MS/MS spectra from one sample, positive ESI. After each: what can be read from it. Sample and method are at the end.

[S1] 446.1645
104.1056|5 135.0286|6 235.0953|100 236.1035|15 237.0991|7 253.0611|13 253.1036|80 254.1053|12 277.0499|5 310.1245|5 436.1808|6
C19H28NO11+; most likely C19H24O11 as [M+NH4]+. No structure assigned. (p = 0.91). Observed at 3.2 min.
Annotated peaks: 135.0286: C4H7O5+ | 235.0953: C13H15O4+

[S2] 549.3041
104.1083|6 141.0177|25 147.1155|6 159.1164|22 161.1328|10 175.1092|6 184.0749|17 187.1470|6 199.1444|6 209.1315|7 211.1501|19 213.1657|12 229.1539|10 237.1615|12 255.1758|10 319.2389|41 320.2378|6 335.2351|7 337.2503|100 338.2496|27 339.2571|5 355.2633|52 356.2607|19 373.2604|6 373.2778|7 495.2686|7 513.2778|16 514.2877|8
Ion formula C30H45O9+; adduct and structure open. Likely class: Steroids and steroid derivatives. (p = 0.95). Observed at 4.6 min.
Annotated peaks: 141.0177: C6H5O4+ | 147.1155: C11H15+ | 159.1164: C12H15+ | 161.1328: C12H17+ | 187.1470: C14H19+ | 209.1315: C16H17+ | 237.1615: C18H21+ | 255.1758: C18H23O+ | 319.2389: C24H31+ | 335.2351: C24H31O+ | 337.2503: C24H33O+ | 355.2633: C24H35O2+ | 373.2604: C20H37O6+

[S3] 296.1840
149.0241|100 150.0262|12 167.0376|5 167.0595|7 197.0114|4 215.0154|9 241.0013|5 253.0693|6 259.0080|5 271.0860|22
Ion formula C16H26NO4+; adduct and structure open. Likely class: Benzene and substituted derivatives. (p = 0.99). Observed at 6.4 min.
Annotated peaks: 149.0241: C8H5O3+

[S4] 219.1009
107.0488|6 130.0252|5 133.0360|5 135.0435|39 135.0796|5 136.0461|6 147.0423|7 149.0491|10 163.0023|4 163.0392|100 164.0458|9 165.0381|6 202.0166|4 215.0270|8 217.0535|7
Ion formula C13H15O3+; adduct and structure open. (p = 0.96). Observed at 6.7 min.
Annotated peaks: 107.0488: C7H7O+ | 135.0435: C8H7O2+ loss of C5H8O | 135.0796: C9H11O+ loss of C4H4O2 | 163.0392: C9H7O3+ loss of C4H8

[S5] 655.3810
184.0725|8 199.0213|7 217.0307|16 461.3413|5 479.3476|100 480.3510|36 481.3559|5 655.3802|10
C36H56NaO9+; most likely C36H56O9 as [M+Na]+. No structure assigned. (p = 0.90). Observed at 6.8 min.
Annotated peaks: 199.0213: C6H8NaO6+ | 217.0307: C6H10NaO7+ | 479.3476: C30H48NaO3+ | 655.3802: precursor

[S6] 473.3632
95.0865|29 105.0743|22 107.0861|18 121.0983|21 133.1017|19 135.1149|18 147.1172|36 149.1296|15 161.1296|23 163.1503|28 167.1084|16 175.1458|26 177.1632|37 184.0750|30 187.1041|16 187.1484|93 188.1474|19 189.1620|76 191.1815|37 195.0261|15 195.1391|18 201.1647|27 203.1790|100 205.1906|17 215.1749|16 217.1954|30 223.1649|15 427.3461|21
Ion formula C30H49O4+; adduct and structure open. (p = 0.96). Observed at 7.0 min.
Annotated peaks: 95.0865: C7H11+ | 107.0861: C8H11+ | 133.1017: C10H13+ | 147.1172: C11H15+ | 177.1632: C13H21+ | 187.1484: C14H19+ | 189.1620: C14H21+ | 195.1391: C12H19O2+ | 201.1647: C15H21+ | 203.1790: C15H23+ | 217.1954: C16H25+

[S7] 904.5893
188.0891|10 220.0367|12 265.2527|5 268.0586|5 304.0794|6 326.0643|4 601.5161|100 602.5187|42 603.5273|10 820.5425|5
C47H87NO13P+; most likely C47H86NO13P as [M+H]+. No structure assigned. Likely class: Glycerophospholipids. (p = 0.93). Observed at 8.9 min.
Annotated peaks: 220.0367: C7H11NO5P+ | 265.2527: C18H33O+ | 601.5161: C39H69O4+ | 820.5425: C46H79NO9P+ loss of CH8O4
Chance of each structure for C47H86NO13P [M+H]+: CCCCCC=CCC=CCCCCCCCC(=O)OC(COC(=O)CCCCCCCC=CCCCCCCCC)COP(=O)(O)OCCNCC1(O)OCC(O)C(O)C1O (in silico) 10% | not listed 90%

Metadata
Source given for the study: animalia
Instrument: maXis
Preparation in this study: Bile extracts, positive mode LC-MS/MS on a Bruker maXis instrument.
Material: bile
Method: positive mode LC-MS/MS, maXis
Title: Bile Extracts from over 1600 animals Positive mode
Tags: Bile Acids, Animals, Bile Salts
